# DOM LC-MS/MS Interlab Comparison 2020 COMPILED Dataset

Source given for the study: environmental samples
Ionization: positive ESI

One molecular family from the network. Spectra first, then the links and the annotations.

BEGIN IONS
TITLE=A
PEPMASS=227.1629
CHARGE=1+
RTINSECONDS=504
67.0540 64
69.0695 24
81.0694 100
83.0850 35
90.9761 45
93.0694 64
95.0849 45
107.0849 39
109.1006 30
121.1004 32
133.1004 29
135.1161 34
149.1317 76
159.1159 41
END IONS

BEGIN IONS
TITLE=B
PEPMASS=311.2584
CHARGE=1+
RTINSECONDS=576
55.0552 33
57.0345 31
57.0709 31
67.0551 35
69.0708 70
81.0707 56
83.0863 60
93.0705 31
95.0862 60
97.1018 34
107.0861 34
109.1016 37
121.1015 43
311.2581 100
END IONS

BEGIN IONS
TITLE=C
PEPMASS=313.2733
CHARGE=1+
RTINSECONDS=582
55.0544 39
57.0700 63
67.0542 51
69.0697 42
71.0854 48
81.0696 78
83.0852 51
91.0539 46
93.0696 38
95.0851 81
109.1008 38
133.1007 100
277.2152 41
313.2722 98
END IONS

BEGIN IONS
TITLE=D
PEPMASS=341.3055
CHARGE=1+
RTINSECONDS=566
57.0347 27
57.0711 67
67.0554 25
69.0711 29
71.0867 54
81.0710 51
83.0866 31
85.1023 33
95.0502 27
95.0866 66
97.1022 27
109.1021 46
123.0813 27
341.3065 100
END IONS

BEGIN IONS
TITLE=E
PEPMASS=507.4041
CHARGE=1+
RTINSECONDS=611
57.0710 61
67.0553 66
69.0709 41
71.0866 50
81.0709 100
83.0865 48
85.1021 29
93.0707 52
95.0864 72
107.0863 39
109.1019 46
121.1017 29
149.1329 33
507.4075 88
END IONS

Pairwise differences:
E vs D: delta m/z 166.0986, +C10H14O2
E vs A: delta m/z 280.2412, +C18H32O2
E vs B: delta m/z 196.1457, +C12H20O2
E vs C: delta m/z 194.1307, +C12H18O2

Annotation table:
E: Tentative composition C31H55O5+.
D: The ion is C21H41O3+.
A: The ion is C13H23O3+.
B: The ion is C19H35O3+.
C: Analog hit: FA 18:1 | [M+H]+ | delta +30.0106 | +CH2O. Ion C19H37O3+, neutral C19H36O3. The scaffold is a hypothesis.
